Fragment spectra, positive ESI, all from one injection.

{"spectrum_id": 1, "charge_state": "1+", "pepmass": 196.1336, "masses": [58.0661,70.0660,72.0816,82.0659,84.0815,96.0814,108.0813,110.0969,112.0762,124.1124,125.1076,136.0759,138.0915,139.1228,154.1227,167.1547,179.1546,196.1334], "heights": [100,50,22,18,64,19,21,44,18,49,27,63,19,23,18,23,25,43], "ion": ["C3H8N+","C4H8N+","C4H10N+","C5H8N+","C5H10N+","C6H10N+","C7H10N+ (loss of C4H8O2)","C7H12N+ (loss of C4H6O2)","C6H10NO+ (loss of C5H8O)","C8H14N+ (loss of C3H4O2)","","C8H10NO+ (loss of C3H8O)","C8H12NO+ (loss of C3H6O)","","C9H16NO+ (loss of C2H2O)","","","precursor"]}
-> The ion is C11H18NO2+. Confidence 0.98. Eluted at 2.2 min. Energy setting: 40.

{"spectrum_id": 2, "charge_state": "1+", "pepmass": 332.3313, "masses": [58.0661,91.0549,119.0859,212.2372,240.2686,332.3311], "heights": [35,94,23,2,24,100], "ion": ["C3H8N+","C7H7+","C9H11+","","C16H34N+ (loss of C7H8)","precursor"]}
-> Tentative composition C23H42N+. Confidence 0.79. Eluted at 2.2 min. Energy setting: 40.
Candidates for C23H42N [M]+, with the chance of each: dodecyl-[(4-ethylphenyl)methyl]-dimethylazanium, CCCCCCCCCCCC[N+](C)(C)Cc1ccc(CC)cc1 0.27; Benzyl-dimethyl-tetradecylammonium, CCCCCCCCCCCCCC[N+](C)(C)Cc1ccccc1 0.08; dodecyl-dimethyl-(1-phenylpropan-2-yl)azanium, CCCCCCCCCCCC[N+](C)(C)C(C)Cc1ccccc1 0.06; none of these 0.59

{"spectrum_id": 3, "charge_state": "1+", "pepmass": 168.1386, "masses": [58.0661,67.0551,70.0660,81.0707,83.0499,84.0816,93.0705,98.0971,107.0861,109.1017,110.0970,111.0810,125.0965,126.0917,139.1121,151.1124,151.1239,168.1391], "heights": [100,6,13,5,5,5,5,4,7,22,5,20,23,5,7,6,4,35], "ion": ["C3H8N+","C5H7+","C4H8N+ (loss of C6H10O)","C6H9+ (loss of C4H9NO)","C5H7O+ (loss of C5H11N)","C5H10N+ (loss of C5H8O)","C7H9+ (loss of C3H9NO)","C6H12N+ (loss of C4H6O)","C8H11+ (loss of C2H7NO)","C8H13+ (loss of C2H5NO)","C7H12N+ (loss of C3H6O)","C7H11O+ (loss of C3H7N)","C8H13O+ (loss of C2H5N)","C7H12NO+ (loss of C3H6)","C9H15O+ (loss of CH3N)","C10H15O+ (loss of NH3)","","precursor"]}
-> The ion is C10H18NO+. Confidence 0.99. Eluted at 2.2 min. Energy setting: 40.

{"spectrum_id": 4, "charge_state": "1+", "pepmass": 198.1492, "masses": [58.0661,96.0815,97.0654,98.0971,99.0811,100.0763,102.0919,112.0764,122.0968,123.0808,124.1124,126.0917,137.0963,138.0915,140.1072,141.0915,180.1386,198.1490], "heights": [22,13,27,40,9,16,16,9,14,10,13,12,10,13,100,14,11,26], "ion": ["C3H8N+","C6H10N+","C6H9O+","C6H12N+","C6H11O+ (loss of C5H9NO)","C5H10NO+ (loss of C6H10O)","C5H12NO+ (loss of C6H8O)","C6H10NO+ (loss of C5H10O)","","C8H11O+ (loss of C3H9NO)","C8H14N+ (loss of C3H6O2)","C7H12NO+ (loss of C4H8O)","C9H13O+ (loss of C2H7NO)","C8H12NO+ (loss of C3H8O)","C8H14NO+ (loss of C3H6O)","C8H13O2+ (loss of C3H7N)","C11H18NO+ (loss of H2O)","precursor"]}
-> The ion is C11H20NO2+. Confidence 0.97. Eluted at 2.2 min. Energy setting: 40.

{"spectrum_id": 5, "charge_state": "1+", "pepmass": 265.2024, "masses": [58.0662,70.0660,72.0816,84.0816,86.0971,108.0814,110.0970,122.0969,134.0968,135.0918,137.0712,137.1075,150.0916,151.1231,165.1024,177.1389,208.1459,265.2025], "heights": [14,11,11,9,7,7,6,8,9,12,8,8,8,6,19,17,6,100], "ion": ["C3H8N+","C4H8N+","C4H10N+","C5H10N+","C5H12N+","C7H10N+","C7H12N+","","","","C7H9N2O+","C8H13N2+","C9H12NO+","C9H15N2+","C9H13N2O+","C11H17N2+ (loss of C3H8N2O)","C11H18N3O+ (loss of C3H7N)","precursor"]}
-> C14H25N4O+ fits the precursor and fragments; [M+H]+ of C14H24N4O. Structure not assigned. Eluted at 2.2 min. Energy setting: 40.

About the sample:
Organism or sample type: Mus musculus
MS platform: Thermo Q Exactive Plus Orbitrap
Study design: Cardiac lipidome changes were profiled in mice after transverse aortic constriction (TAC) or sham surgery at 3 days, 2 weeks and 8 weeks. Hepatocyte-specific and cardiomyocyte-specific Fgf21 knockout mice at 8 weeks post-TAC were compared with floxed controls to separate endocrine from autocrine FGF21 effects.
Method: positive ion mode, reversed phase C18
Time: 8 weeks post-surgery
Genotype: Fgf21 floxed control (wild type)
Treatment: sham surgery (control)
Material: heart
Study: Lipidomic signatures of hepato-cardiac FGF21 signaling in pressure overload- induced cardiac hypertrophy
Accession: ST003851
